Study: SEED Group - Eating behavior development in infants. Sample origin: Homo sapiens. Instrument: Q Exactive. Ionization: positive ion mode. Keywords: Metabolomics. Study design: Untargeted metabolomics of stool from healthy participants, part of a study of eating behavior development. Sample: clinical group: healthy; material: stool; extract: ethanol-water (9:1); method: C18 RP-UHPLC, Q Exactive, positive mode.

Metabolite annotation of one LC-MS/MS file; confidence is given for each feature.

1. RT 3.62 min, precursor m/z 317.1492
> 106.0652 = 0.01
> 120.0806 = 0.01
> 134.0600 = 0.05 C8H8NO+
> 138.0912 = 0.02
> 148.0754 = 0.02
> 152.0706 = 0.08 C8H10NO2+
> 166.0865 = 0.01
> 174.0914 = 0.04 C11H12NO+
> 188.1069 = 0.03
> 201.1385 = 0.03
> 212.1068 = 0.02
> 214.1093 = 0.02
> 226.1229 = 0.02
> 229.1335 = 1.00 C14H17N2O+
> 230.1370 = 0.07
> 243.1492 = 0.05 C15H19N2O+
> 244.1327 = 0.02
> 253.1333 = 0.02
> 254.1167 = 0.01
> 255.1489 = 0.12 C16H19N2O+
> 257.1282 = 0.45 C15H17N2O2+
> 258.1313 = 0.03
> 261.1595 = 0.03
> 271.1437 = 0.44 C16H19N2O2+
> 272.1496 = 0.03
> 289.1541 = 0.52 C16H21N2O3+
> 290.1574 = 0.04
> 299.1383 = 0.31 C17H19N2O3+
> 300.1415 = 0.02
> 317.1490 = 0.10 C17H21N2O4+ (precursor)
Interpretation: Ion C17H21N2O4+, likely [M+H]+ of C17H20N2O4; structure open.
Ranked candidates for C17H20N2O4 [M+H]+: CCC1=C(C)C(=O)NC1=Cc1[nH]c(C=O)c(CCC(=O)O)c1C (in silico), p=0.11; CCC1=C(C)C(=Cc2[nH]c(C=O)c(CCC(=O)O)c2C)NC1=O (in silico), p=0.05; something else, p=0.84

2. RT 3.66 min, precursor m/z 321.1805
> 55.0547 = 0.09 C4H7+
> 56.9652 = 0.02
> 69.0702 = 0.02
> 70.0655 = 0.02
> 81.0700 = 0.03
> 83.0856 = 0.20 C6H11+
> 86.0965 = 0.07 C5H12N+
> 93.0700 = 0.03
> 95.0855 = 0.04 C7H11+
> 107.0490 = 0.02
> 108.0807 = 0.57 C7H10N+
> 109.1009 = 0.03
> 116.0706 = 0.03
> 120.0808 = 0.04 C8H10N+
> 121.1012 = 0.02
> 126.0913 = 0.41 C7H12NO+
> 128.1068 = 0.02
> 134.0965 = 0.04
> 136.0756 = 0.18 C8H10NO+
> 150.0914 = 0.78 C9H12NO+
> 151.0949 = 0.03
> 166.0501 = 0.05 C8H8NO3+
> 168.1019 = 1.00 C9H14NO2+
> 169.1054 = 0.03
> 178.0862 = 0.58 C10H12NO2+
> 179.0905 = 0.03
> 196.0968 = 0.27 C10H14NO3+
> 215.1277 = 0.04 C11H19O4+
> 233.1647 = 0.06 C14H21N2O+
> 261.1599 = 0.04 C15H21N2O2+
> 274.1428 = 0.02
> 275.1749 = 0.35 C16H23N2O2+
> 276.1797 = 0.03
> 285.1583 = 0.04
> 293.1853 = 0.08 C16H25N2O3+
> 303.1696 = 0.28 C17H23N2O3+
Interpretation: Ion C17H25N2O4+, likely [M+H]+ of C17H24N2O4; structure open.

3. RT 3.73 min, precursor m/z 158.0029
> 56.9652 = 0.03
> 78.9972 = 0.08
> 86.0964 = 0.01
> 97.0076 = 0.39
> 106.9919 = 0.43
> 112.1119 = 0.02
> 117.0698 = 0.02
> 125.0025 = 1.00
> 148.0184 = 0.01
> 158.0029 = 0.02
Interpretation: Not annotated.

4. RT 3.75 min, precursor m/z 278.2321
> 56.0499 = 0.02 C3H6N+
> 57.0703 = 0.01 C4H9+
> 58.0656 = 0.04 C3H8N+
> 60.0448 = 0.01
> 69.0702 = 0.01
> 70.0656 = 0.01
> 71.0858 = 0.01 C5H11+
> 72.0810 = 0.01
> 74.0602 = 0.03 C3H8NO+
> 81.0700 = 0.01
> 86.0601 = 0.04 C4H8NO+
> 88.0757 = 0.06 C4H10NO+
> 95.0859 = 0.01
> 100.0754 = 0.01
> 104.0705 = 0.03 C4H10NO2+
> 118.0863 = 0.01
> 132.1020 = 0.02 C6H14NO2+
> 162.1123 = 0.02 C7H16NO3+
> 166.1073 = 0.04 C6H16NO4+
> 172.1690 = 0.01
> 186.1852 = 0.33 C11H24NO+
> 187.1889 = 0.02
> 190.1802 = 0.01
> 198.1847 = 0.01
> 204.0437 = 0.01
> 230.2114 = 0.12 C13H28NO2+
> 231.2151 = 0.01
> 260.2217 = 0.02 C14H30NO3+
> 278.2322 = 1.00 C14H32NO4+ (precursor)
Interpretation: Ion C14H32NO4+, likely [M+H]+ of C14H31NO4; structure open. Likely class: Organonitrogen compounds.
Ranked candidates for C14H31NO4 [M+H]+: CCCCCCCC[N+]([O-])(CCO)CCOCCO (in silico), p=0.18; 3-[2,3-dihydroxypropyl(octyl)amino]propane-1,2-diol, CCCCCCCCN(CC(O)CO)CC(O)CO, p=0.04; something else, p=0.78

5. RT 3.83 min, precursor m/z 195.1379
> 55.0547 = 0.03
> 56.9653 = 0.08
> 57.0703 = 0.05 C4H9+
> 67.0546 = 0.05 C5H7+
> 69.0702 = 0.07 C5H9+
> 70.0655 = 0.04
> 79.0544 = 0.15 C6H7+
> 81.0700 = 0.08 C6H9+
> 83.0492 = 0.04 C5H7O+
> 83.0857 = 0.06 C6H11+
> 85.0649 = 0.11 C5H9O+
> 89.0598 = 0.51
> 91.0541 = 0.04 C7H7+
> 93.0699 = 0.27 C7H9+
> 95.0855 = 0.06 C7H11+
> 105.0698 = 0.04
> 107.0855 = 0.19 C8H11+
> 109.1013 = 0.11 C8H13+
> 111.0805 = 0.14 C7H11O+
> 119.0856 = 0.18 C9H11+
> 121.1012 = 0.82 C9H13+
> 122.1044 = 0.03
> 125.0600 = 0.06 C7H9O2+
> 133.0860 = 0.11
> 133.1009 = 0.04
> 135.0443 = 0.06
> 135.1168 = 0.35 C10H15+
> 137.0961 = 1.00 C9H13O+
> 138.0660 = 0.07
> 138.0996 = 0.04
> 139.0759 = 0.03
> 149.1326 = 0.26 C11H17+
> 153.1271 = 0.04 C10H17O+
> 159.1169 = 0.09 C12H15+
> 177.1272 = 0.29 C12H17O+
> 195.1370 = 0.28 C12H19O2+ (precursor)
Interpretation: Composition C12H19O2+; not identified further.

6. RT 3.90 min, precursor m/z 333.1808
> 81.0715 = 0.02
> 86.0980 = 0.02
> 95.0870 = 0.03
> 107.0870 = 0.02
> 109.1026 = 0.02
> 119.0872 = 0.02
> 120.0808 = 0.07 C8H10N+
> 124.0773 = 0.02
> 134.0962 = 0.03
> 149.0598 = 0.05 C9H9O2+
> 159.1183 = 0.01
> 162.0914 = 0.05 C10H12NO+
> 201.0944 = 0.02
> 213.1026 = 0.03
> 227.1182 = 0.03
> 227.2007 = 0.03
> 228.1054 = 0.02
> 228.1262 = 0.04
> 232.1124 = 0.02
> 240.1411 = 0.02
> 241.1354 = 0.03
> 242.1418 = 0.03
> 243.1492 = 0.05 C15H19N2O+
> 245.1285 = 0.08 C14H17N2O2+
> 246.1284 = 0.04
> 255.1493 = 0.02
> 257.1648 = 1.00 C16H21N2O+
> 258.1680 = 0.07
> 260.1516 = 0.07
> 283.1443 = 0.02
> 286.1298 = 0.04
> 287.1377 = 0.03
> 301.1543 = 0.27 C17H21N2O3+
> 302.1610 = 0.12 C17H22N2O3+•
> 316.1570 = 0.03
> 333.1786 = 0.45 C18H25N2O4+ (precursor)
Interpretation: Ion C18H25N2O4+, likely [M+H]+ of C18H24N2O4; structure open.

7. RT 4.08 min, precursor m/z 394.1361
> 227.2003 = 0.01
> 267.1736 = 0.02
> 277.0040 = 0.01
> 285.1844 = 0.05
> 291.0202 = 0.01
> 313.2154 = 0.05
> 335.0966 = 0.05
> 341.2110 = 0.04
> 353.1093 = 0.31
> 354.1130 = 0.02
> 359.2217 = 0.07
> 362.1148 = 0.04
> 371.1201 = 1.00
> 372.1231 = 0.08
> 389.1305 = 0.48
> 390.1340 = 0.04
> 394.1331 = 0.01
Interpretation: Not annotated.

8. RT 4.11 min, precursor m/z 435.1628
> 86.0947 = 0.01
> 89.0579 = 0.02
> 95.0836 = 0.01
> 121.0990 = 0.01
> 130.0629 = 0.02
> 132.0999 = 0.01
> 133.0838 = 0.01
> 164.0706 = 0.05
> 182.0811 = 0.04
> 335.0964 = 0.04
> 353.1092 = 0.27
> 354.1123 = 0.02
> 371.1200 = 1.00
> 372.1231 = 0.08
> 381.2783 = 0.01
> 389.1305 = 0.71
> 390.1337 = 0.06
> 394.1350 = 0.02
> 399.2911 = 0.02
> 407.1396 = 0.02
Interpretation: Unassigned.
